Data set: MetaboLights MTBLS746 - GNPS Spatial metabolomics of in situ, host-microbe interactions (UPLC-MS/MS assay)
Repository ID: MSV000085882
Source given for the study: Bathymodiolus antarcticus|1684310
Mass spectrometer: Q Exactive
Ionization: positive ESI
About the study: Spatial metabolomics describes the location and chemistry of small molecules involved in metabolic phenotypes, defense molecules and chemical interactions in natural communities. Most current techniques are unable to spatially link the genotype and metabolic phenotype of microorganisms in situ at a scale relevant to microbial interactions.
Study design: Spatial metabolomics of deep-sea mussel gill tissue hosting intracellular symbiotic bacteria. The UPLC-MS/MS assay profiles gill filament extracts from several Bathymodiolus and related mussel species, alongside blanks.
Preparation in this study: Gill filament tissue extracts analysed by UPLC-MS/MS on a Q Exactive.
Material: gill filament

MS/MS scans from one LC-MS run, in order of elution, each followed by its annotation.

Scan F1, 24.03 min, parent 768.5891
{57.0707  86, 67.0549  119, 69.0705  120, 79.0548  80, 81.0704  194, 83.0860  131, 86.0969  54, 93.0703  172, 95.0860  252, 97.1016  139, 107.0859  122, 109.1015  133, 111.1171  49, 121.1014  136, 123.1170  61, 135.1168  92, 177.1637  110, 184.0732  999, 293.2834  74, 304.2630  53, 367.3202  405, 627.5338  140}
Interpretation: Level 3: PC O-36:4 | C44H82NO7P | [M+H]+.
Annotated peaks: 57.0707 C4H9+ | 67.0549 C5H7+ | 69.0705 C5H9+ | 79.0548 C6H7+ | 81.0704 C6H9+ | 83.0860 C6H11+ | 86.0969 C5H12N+ | 93.0703 C7H9+ | 95.0860 C7H11+ | 97.1016 C7H13+ | 107.0859 C8H11+ | 109.1015 C8H13+ | 111.1171 C8H15+ | 121.1014 C9H13+ | 123.1170 C9H15+ | 135.1168 C10H15+ | 177.1637 C13H21+ | 184.0732 C5H15NO4P+

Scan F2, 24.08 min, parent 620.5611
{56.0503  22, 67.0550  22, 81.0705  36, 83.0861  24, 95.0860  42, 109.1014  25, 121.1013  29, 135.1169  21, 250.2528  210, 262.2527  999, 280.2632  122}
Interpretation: Ion C39H74NO4+, likely [M+H]+ of C39H73NO4; structure open.
Annotated peaks: 95.0860 C7H11+ | 250.2528 C17H32N+ | 262.2527 C18H32N+

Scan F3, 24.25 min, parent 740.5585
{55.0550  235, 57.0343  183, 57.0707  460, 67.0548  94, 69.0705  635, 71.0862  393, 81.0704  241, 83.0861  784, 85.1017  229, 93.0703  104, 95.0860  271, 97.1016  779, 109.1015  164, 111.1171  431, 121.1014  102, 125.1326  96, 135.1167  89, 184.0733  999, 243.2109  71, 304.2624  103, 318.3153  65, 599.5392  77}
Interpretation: Tentative composition C42H79NO7P+. Likely class: Glycerophospholipids.
Annotated peaks: 55.0550 C4H7+ | 57.0343 C3H5O+ | 57.0707 C4H9+ | 67.0548 C5H7+ | 69.0705 C5H9+ | 71.0862 C5H11+ | 81.0704 C6H9+ | 83.0861 C6H11+ | 85.1017 C6H13+ | 93.0703 C7H9+ | 95.0860 C7H11+ | 97.1016 C7H13+ | 109.1015 C8H13+ | 111.1171 C8H15+ | 121.1014 C9H13+ | 125.1326 C9H17+ | 135.1167 C10H15+ | 184.0733 C5H15NO4P+ | 243.2109 C18H27+

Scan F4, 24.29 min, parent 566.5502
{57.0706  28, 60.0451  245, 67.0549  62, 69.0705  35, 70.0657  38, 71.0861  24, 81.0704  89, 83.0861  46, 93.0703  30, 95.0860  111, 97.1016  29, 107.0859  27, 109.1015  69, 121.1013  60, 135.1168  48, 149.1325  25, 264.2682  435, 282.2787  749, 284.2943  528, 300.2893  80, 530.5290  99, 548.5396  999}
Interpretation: Head-group and chain ions give ceramide: Cer 18:1;O2/18:0, C36H71NO3, [M+H]+.
Annotated peaks: 60.0451 C2H6NO+ | 67.0549 C5H7+ | 81.0704 C6H9+ | 83.0861 C6H11+ | 95.0860 C7H11+ | 109.1015 C8H13+ | 121.1013 C9H13+ | 135.1168 C10H15+

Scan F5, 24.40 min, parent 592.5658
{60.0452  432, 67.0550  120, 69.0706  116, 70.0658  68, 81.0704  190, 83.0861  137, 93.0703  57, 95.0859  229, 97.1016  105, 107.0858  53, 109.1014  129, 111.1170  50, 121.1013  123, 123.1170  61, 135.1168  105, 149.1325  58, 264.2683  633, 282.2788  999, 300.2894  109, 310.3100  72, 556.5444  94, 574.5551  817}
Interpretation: Cer 18:1;O2/20:1, C38H73NO3, [M+H]+; ceramide by its class-specific fragments.
Annotated peaks: 60.0452 C2H6NO+ | 67.0550 C5H7+ | 69.0706 C5H9+ | 70.0658 C4H8N+ | 81.0704 C6H9+ | 83.0861 C6H11+ | 93.0703 C7H9+ | 95.0859 C7H11+ | 97.1016 C7H13+ | 107.0858 C8H11+ | 109.1014 C8H13+ | 111.1170 C8H15+ | 121.1013 C9H13+ | 123.1170 C9H15+ | 135.1168 C10H15+ | 149.1325 C11H17+

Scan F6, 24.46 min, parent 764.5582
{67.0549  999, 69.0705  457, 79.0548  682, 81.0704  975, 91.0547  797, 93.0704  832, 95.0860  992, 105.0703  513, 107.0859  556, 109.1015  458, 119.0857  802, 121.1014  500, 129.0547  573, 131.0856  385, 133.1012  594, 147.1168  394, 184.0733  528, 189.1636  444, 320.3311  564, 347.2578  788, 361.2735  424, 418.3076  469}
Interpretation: Lipid: PC O-36:6 (C44H78NO7P, [M+H]+). Sum composition; the individual chains are not resolved.
Annotated peaks: 67.0549 C5H7+ | 69.0705 C5H9+ | 79.0548 C6H7+ | 81.0704 C6H9+ | 91.0547 C7H7+ | 93.0704 C7H9+ | 95.0860 C7H11+ | 105.0703 C8H9+ | 107.0859 C8H11+ | 109.1015 C8H13+ | 119.0857 C9H11+ | 121.1014 C9H13+ | 129.0547 C6H9O3+ | 131.0856 C10H11+ | 133.1012 C10H13+ | 147.1168 C11H15+ | 184.0733 C5H15NO4P+ | 189.1636 C14H21+ | 320.3311 C22H42N+

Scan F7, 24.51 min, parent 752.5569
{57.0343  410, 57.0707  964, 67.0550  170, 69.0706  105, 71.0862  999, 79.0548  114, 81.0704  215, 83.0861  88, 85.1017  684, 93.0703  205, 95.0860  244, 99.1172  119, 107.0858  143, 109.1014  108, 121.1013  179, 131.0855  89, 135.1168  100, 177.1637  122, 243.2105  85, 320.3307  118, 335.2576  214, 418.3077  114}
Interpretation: The ion is C43H79NO7P+. Likely class: Glycerophospholipids.
Annotated peaks: 57.0343 C3H5O+ | 57.0707 C4H9+ | 67.0550 C5H7+ | 69.0706 C5H9+ | 71.0862 C5H11+ | 79.0548 C6H7+ | 81.0704 C6H9+ | 83.0861 C6H11+ | 85.1017 C6H13+ | 93.0703 C7H9+ | 95.0860 C7H11+ | 99.1172 C7H15+ | 107.0858 C8H11+ | 109.1014 C8H13+ | 121.1013 C9H13+ | 131.0855 C10H11+ | 135.1168 C10H15+ | 177.1637 C13H21+ | 243.2105 C18H27+ | 418.3077 C26H42O4+•

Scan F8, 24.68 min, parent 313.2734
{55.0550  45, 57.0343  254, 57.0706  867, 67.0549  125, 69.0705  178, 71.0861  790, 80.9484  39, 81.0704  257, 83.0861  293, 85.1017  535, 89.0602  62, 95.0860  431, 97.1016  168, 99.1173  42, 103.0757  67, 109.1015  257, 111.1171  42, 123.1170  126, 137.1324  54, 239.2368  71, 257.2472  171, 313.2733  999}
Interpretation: The ion is C19H37O3+. Likely class: Glycerolipids. May be an in-source fragment.
Annotated peaks: 55.0550 C4H7+ | 57.0343 C3H5O+ | 57.0706 C4H9+ | 67.0549 C5H7+ | 69.0705 C5H9+ | 71.0861 C5H11+ | 81.0704 C6H9+ | 83.0861 C6H11+ | 85.1017 C6H13+ | 95.0860 C7H11+ | 97.1016 C7H13+ | 99.1173 C7H15+ | 103.0757 C5H11O2+ | 109.1015 C8H13+ | 111.1171 C8H15+ | 123.1170 C9H15+ (C10H22O3 lost) | 137.1324 C10H17+ (C9H20O3 lost) | 239.2368 C16H31O+ (C3H6O2 lost) | 313.2733 C19H37O3+ (precursor)

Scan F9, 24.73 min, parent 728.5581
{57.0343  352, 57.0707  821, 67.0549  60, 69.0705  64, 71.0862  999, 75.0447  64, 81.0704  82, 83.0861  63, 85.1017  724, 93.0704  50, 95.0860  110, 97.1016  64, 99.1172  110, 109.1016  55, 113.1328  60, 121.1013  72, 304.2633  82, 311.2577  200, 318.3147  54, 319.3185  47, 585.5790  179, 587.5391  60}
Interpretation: The ion is C41H79NO7P+. Likely class: Glycerophospholipids.
Annotated peaks: 57.0343 C3H5O+ | 57.0707 C4H9+ | 67.0549 C5H7+ | 69.0705 C5H9+ | 71.0862 C5H11+ | 75.0447 C3H7O2+ | 81.0704 C6H9+ | 83.0861 C6H11+ | 85.1017 C6H13+ | 93.0704 C7H9+ | 95.0860 C7H11+ | 97.1016 C7H13+ | 99.1172 C7H15+ | 109.1016 C8H13+ | 113.1328 C8H17+ | 121.1013 C9H13+

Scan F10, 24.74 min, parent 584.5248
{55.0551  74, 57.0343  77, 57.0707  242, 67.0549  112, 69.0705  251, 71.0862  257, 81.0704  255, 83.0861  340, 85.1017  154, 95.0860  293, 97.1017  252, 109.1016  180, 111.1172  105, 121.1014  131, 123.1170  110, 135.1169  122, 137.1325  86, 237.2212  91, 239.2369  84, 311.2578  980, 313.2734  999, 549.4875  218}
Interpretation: Level 3: DG 16:0_16:1 | C35H66O5 | [M+NH4]+.
Annotated peaks: 55.0551 C4H7+ | 57.0343 C3H5O+ | 57.0707 C4H9+ | 67.0549 C5H7+ | 69.0705 C5H9+ | 71.0862 C5H11+ | 81.0704 C6H9+ | 83.0861 C6H11+ | 85.1017 C6H13+ | 95.0860 C7H11+ | 97.1017 C7H13+ | 109.1016 C8H13+ | 111.1172 C8H15+ | 121.1014 C9H13+ | 123.1170 C9H15+ | 135.1169 C10H15+ | 137.1325 C10H17+ | 237.2212 C16H29O+ | 239.2369 C16H31O+ | 549.4875 C35H65O4+ (H2O + NH3 lost)

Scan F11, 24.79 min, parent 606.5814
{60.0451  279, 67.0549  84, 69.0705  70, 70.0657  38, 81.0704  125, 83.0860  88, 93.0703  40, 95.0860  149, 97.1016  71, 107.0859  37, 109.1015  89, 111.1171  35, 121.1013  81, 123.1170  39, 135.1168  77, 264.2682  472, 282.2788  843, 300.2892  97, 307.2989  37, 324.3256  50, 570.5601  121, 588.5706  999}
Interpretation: Level 3: Cer 18:1;O2/21:1 | C39H75NO3 | [M+H]+.
Annotated peaks: 60.0451 C2H6NO+ | 67.0549 C5H7+ | 69.0705 C5H9+ | 81.0704 C6H9+ | 83.0860 C6H11+ | 93.0703 C7H9+ | 95.0860 C7H11+ | 97.1016 C7H13+ | 109.1015 C8H13+ | 121.1013 C9H13+ | 135.1168 C10H15+

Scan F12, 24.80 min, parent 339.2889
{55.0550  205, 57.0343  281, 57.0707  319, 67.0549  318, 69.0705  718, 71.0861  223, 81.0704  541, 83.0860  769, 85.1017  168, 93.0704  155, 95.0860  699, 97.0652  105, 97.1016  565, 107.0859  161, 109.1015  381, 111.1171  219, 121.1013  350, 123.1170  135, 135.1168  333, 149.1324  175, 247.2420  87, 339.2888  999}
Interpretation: Ion C21H39O3+, likely [M+H-H2O]+ of C21H40O4; structure open. Likely class: Glycerolipids.
Annotated peaks: 55.0550 C4H7+ | 57.0343 C3H5O+ | 57.0707 C4H9+ | 67.0549 C5H7+ | 69.0705 C5H9+ | 71.0861 C5H11+ | 81.0704 C6H9+ | 83.0860 C6H11+ | 85.1017 C6H13+ | 93.0704 C7H9+ | 95.0860 C7H11+ | 97.0652 C6H9O+ | 97.1016 C7H13+ | 107.0859 C8H11+ | 109.1015 C8H13+ | 111.1171 C8H15+ | 121.1013 C9H13+ | 123.1170 C9H15+ | 135.1168 C10H15+ | 149.1324 C11H17+ (C10H22O3 lost) | 247.2420 C18H31+ (C3H8O3 lost) | 339.2888 C21H39O3+ (precursor)

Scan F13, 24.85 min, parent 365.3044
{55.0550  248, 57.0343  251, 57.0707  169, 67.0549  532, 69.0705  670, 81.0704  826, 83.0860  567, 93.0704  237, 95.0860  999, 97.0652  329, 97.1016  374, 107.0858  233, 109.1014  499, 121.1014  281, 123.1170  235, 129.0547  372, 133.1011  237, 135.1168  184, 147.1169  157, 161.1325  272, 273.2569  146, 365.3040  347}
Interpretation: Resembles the [M+H-H2O]+ spectrum of MG 18:1 (m/z 339.2894); the precursor differs by +C2H2. That gives C23H41O3+. Probably C2H2 more (two carbons and a double bond); the site is not known. Treat the relationship as a lead only.
Annotated peaks: 55.0550 C4H7+ | 57.0343 C3H5O+ | 57.0707 C4H9+ | 67.0549 C5H7+ | 69.0705 C5H9+ | 81.0704 C6H9+ | 83.0860 C6H11+ | 93.0704 C7H9+ | 95.0860 C7H11+ | 97.0652 C6H9O+ | 97.1016 C7H13+ | 107.0858 C8H11+ | 109.1014 C8H13+ | 121.1014 C9H13+ | 123.1170 C9H15+ | 133.1011 C10H13+ | 135.1168 C10H15+ | 147.1169 C11H15+ | 161.1325 C12H17+ | 365.3040 C23H41O3+ (precursor)

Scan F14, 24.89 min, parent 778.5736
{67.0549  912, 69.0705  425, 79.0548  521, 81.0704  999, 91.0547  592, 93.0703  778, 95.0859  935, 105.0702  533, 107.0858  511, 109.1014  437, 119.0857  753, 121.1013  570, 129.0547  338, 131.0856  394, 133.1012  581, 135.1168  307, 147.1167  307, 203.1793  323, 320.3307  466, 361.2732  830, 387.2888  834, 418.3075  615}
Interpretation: The ion is C45H81NO7P+. Likely class: Glycerophospholipids.
Annotated peaks: 67.0549 C5H7+ | 69.0705 C5H9+ | 79.0548 C6H7+ | 81.0704 C6H9+ | 91.0547 C7H7+ | 93.0703 C7H9+ | 95.0859 C7H11+ | 105.0702 C8H9+ | 107.0858 C8H11+ | 109.1014 C8H13+ | 119.0857 C9H11+ | 121.1013 C9H13+ | 129.0547 C6H9O3+ | 131.0856 C10H11+ | 133.1012 C10H13+ | 135.1168 C10H15+ | 147.1167 C11H15+ | 203.1793 C15H23+

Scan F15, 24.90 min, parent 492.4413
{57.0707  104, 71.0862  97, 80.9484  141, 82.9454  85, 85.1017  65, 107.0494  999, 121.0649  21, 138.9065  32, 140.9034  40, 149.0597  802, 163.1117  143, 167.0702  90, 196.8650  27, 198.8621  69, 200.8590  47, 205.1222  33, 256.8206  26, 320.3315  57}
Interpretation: Ion C31H58NO3+, likely [M+NH4]+ of C31H54O3; structure open. Likely class: Fatty Acyls.
Structure candidates for C31H54O3 [M+NH4]+, most likely first: octadecyl 3-(3-tert-butyl-4-hydroxyphenyl)propanoate, CCCCCCCCCCCCCCCCCCOC(=O)CCc1ccc(O)c(C(C)(C)C)c1 (0.24) | tetradecyl 3-(3,5-ditert-butyl-4-hydroxyphenyl)propanoate, CCCCCCCCCCCCCCOC(=O)CCc1cc(C(C)(C)C)c(O)c(C(C)(C)C)c1 (0.15) | octadecan-2-yl 3-(3-tert-butyl-4-hydroxyphenyl)propanoate, CCCCCCCCCCCCCCCCC(C)OC(=O)CCc1ccc(O)c(C(C)(C)C)c1 (0.04) | not listed (0.57)
Annotated peaks: 57.0707 C4H9+ | 71.0862 C5H11+ | 85.1017 C6H13+ | 107.0494 C7H7O+ | 149.0597 C9H9O2+ | 163.1117 C11H15O+ | 167.0702 C9H11O3+ | 320.3315 C22H42N+ (C9H16O3 lost)

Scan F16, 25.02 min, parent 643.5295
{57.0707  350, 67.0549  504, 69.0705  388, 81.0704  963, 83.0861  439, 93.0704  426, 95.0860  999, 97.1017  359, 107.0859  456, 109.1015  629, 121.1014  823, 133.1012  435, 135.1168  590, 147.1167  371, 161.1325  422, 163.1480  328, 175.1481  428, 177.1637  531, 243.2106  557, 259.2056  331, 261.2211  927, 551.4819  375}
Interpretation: The ion is C41H71O5+.
Annotated peaks: 57.0707 C4H9+ | 67.0549 C5H7+ | 69.0705 C5H9+ | 81.0704 C6H9+ | 83.0861 C6H11+ | 93.0704 C7H9+ | 95.0860 C7H11+ | 97.1017 C7H13+ | 107.0859 C8H11+ | 109.1015 C8H13+ | 121.1014 C9H13+ | 133.1012 C10H13+ | 135.1168 C10H15+ | 147.1167 C11H15+ | 161.1325 C12H17+ | 163.1480 C12H19+ | 175.1481 C13H19+ | 177.1637 C13H21+ | 243.2106 C18H27+ | 259.2056 C18H27O+ | 261.2211 C18H29O+

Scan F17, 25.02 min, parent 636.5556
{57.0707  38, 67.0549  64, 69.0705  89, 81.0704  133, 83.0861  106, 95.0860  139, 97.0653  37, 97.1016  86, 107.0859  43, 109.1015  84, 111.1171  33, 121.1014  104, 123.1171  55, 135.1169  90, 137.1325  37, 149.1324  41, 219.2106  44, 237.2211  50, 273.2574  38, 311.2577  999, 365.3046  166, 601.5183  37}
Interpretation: [M+NH4]+ of DG 16:1_20:2, C39H70O5 (rule-based lipid annotation).
Annotated peaks: 67.0549 C5H7+ | 69.0705 C5H9+ | 81.0704 C6H9+ | 83.0861 C6H11+ | 95.0860 C7H11+ | 97.1016 C7H13+ | 107.0859 C8H11+ | 109.1015 C8H13+ | 121.1014 C9H13+ | 123.1171 C9H15+ | 135.1169 C10H15+ | 149.1324 C11H17+ | 219.2106 C16H27+ | 237.2211 C16H29O+

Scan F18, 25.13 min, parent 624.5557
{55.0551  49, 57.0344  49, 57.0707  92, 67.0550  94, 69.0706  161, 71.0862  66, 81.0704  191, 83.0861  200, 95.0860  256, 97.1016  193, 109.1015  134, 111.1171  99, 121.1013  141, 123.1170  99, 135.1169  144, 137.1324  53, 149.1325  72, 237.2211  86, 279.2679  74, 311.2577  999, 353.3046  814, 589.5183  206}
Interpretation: [M+NH4]+ of DG 16:1_19:1, C38H70O5 (rule-based lipid annotation).
Annotated peaks: 55.0551 C4H7+ | 57.0344 C3H5O+ | 57.0707 C4H9+ | 67.0550 C5H7+ | 69.0706 C5H9+ | 71.0862 C5H11+ | 81.0704 C6H9+ | 83.0861 C6H11+ | 95.0860 C7H11+ | 97.1016 C7H13+ | 109.1015 C8H13+ | 111.1171 C8H15+ | 121.1013 C9H13+ | 123.1170 C9H15+ | 135.1169 C10H15+ | 137.1324 C10H17+ | 149.1325 C11H17+ | 237.2211 C16H29O+

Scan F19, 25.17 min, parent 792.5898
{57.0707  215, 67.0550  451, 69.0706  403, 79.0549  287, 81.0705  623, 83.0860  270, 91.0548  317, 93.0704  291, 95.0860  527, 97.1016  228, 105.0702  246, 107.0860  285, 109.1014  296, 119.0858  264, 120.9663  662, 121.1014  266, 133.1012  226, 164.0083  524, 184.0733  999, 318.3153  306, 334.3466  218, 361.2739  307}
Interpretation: Lipid: PC O-38:6 (C46H82NO7P, [M+H]+).
Annotated peaks: 57.0707 C4H9+ | 67.0550 C5H7+ | 69.0706 C5H9+ | 79.0549 C6H7+ | 81.0705 C6H9+ | 83.0860 C6H11+ | 91.0548 C7H7+ | 93.0704 C7H9+ | 95.0860 C7H11+ | 97.1016 C7H13+ | 105.0702 C8H9+ | 107.0860 C8H11+ | 109.1014 C8H13+ | 119.0858 C9H11+ | 121.1014 C9H13+ | 133.1012 C10H13+ | 184.0733 C5H15NO4P+ | 361.2739 C23H37O3+

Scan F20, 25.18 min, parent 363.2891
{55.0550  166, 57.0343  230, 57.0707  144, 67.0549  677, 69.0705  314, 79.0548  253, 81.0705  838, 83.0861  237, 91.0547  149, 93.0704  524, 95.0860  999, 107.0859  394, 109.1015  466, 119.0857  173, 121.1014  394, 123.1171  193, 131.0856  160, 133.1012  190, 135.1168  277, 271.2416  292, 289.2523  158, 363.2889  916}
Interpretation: The ion is C23H39O3+.
Annotated peaks: 55.0550 C4H7+ | 57.0343 C3H5O+ | 57.0707 C4H9+ | 67.0549 C5H7+ | 69.0705 C5H9+ | 79.0548 C6H7+ | 81.0705 C6H9+ | 83.0861 C6H11+ | 91.0547 C7H7+ | 93.0704 C7H9+ | 95.0860 C7H11+ | 107.0859 C8H11+ | 109.1015 C8H13+ | 119.0857 C9H11+ | 121.1014 C9H13+ | 123.1171 C9H15+ | 131.0856 C10H11+ | 133.1012 C10H13+ | 135.1168 C10H15+ | 363.2889 C23H39O3+ (precursor)

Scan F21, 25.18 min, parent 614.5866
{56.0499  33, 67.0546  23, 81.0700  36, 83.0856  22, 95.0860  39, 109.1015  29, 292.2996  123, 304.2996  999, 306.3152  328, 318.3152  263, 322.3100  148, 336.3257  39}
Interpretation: Unassigned.

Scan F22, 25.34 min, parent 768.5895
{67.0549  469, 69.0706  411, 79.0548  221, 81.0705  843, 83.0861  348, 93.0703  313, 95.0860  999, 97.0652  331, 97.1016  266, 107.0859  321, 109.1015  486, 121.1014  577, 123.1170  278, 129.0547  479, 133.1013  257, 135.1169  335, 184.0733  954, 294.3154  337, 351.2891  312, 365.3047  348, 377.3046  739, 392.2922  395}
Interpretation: [M+H]+ of PC O-36:4, C44H82NO7P (rule-based lipid annotation).
Annotated peaks: 67.0549 C5H7+ | 69.0706 C5H9+ | 79.0548 C6H7+ | 81.0705 C6H9+ | 83.0861 C6H11+ | 93.0703 C7H9+ | 95.0860 C7H11+ | 97.0652 C6H9O+ | 97.1016 C7H13+ | 107.0859 C8H11+ | 109.1015 C8H13+ | 121.1014 C9H13+ | 123.1170 C9H15+ | 129.0547 C6H9O3+ | 133.1013 C10H13+ | 135.1169 C10H15+ | 184.0733 C5H15NO4P+ | 294.3154 C20H40N+ | 392.2922 C24H40O4+•

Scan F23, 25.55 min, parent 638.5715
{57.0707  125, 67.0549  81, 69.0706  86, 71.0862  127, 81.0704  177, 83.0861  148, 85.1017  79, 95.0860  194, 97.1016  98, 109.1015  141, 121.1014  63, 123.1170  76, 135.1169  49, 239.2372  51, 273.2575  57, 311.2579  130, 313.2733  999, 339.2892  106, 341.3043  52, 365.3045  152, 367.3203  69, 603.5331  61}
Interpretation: Level 3: DG 36:2 | C39H72O5 | [M+NH4]+.
Annotated peaks: 57.0707 C4H9+ | 67.0549 C5H7+ | 69.0706 C5H9+ | 71.0862 C5H11+ | 81.0704 C6H9+ | 83.0861 C6H11+ | 85.1017 C6H13+ | 95.0860 C7H11+ | 97.1016 C7H13+ | 109.1015 C8H13+ | 121.1014 C9H13+ | 123.1170 C9H15+ | 135.1169 C10H15+ | 239.2372 C16H31O+ | 273.2575 C20H33+

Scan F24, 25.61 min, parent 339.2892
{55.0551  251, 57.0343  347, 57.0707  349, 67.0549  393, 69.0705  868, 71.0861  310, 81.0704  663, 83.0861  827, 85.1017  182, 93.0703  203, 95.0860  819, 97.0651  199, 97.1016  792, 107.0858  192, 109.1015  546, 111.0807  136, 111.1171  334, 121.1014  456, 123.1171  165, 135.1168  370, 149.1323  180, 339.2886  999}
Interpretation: The ion is C21H39O3+. Likely class: Glycerolipids.
Annotated peaks: 55.0551 C4H7+ | 57.0343 C3H5O+ | 57.0707 C4H9+ | 67.0549 C5H7+ | 69.0705 C5H9+ | 71.0861 C5H11+ | 81.0704 C6H9+ | 83.0861 C6H11+ | 85.1017 C6H13+ | 93.0703 C7H9+ | 95.0860 C7H11+ | 97.0651 C6H9O+ | 97.1016 C7H13+ | 107.0858 C8H11+ | 109.1015 C8H13+ | 111.0807 C7H11O+ | 111.1171 C8H15+ | 121.1014 C9H13+ | 123.1171 C9H15+ | 135.1168 C10H15+ | 149.1323 C11H17+ (C10H22O3 lost) | 339.2886 C21H39O3+ (precursor)

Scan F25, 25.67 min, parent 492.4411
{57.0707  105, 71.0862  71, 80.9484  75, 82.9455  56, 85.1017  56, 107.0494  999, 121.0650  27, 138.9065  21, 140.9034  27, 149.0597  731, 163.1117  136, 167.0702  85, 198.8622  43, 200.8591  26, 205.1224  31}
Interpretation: Ion C31H58NO3+, likely [M+NH4]+ of C31H54O3; structure open. Likely class: Fatty Acyls.
Structure candidates for C31H54O3 [M+NH4]+, most likely first: octadecyl 3-(3-tert-butyl-4-hydroxyphenyl)propanoate, CCCCCCCCCCCCCCCCCCOC(=O)CCc1ccc(O)c(C(C)(C)C)c1 (0.15) | tetradecyl 3-(3,5-ditert-butyl-4-hydroxyphenyl)propanoate, CCCCCCCCCCCCCCOC(=O)CCc1cc(C(C)(C)C)c(O)c(C(C)(C)C)c1 (0.15) | not listed (0.70)
Annotated peaks: 57.0707 C4H9+ | 71.0862 C5H11+ | 85.1017 C6H13+ | 107.0494 C7H7O+ | 149.0597 C9H9O2+ | 163.1117 C11H15O+ | 167.0702 C9H11O3+
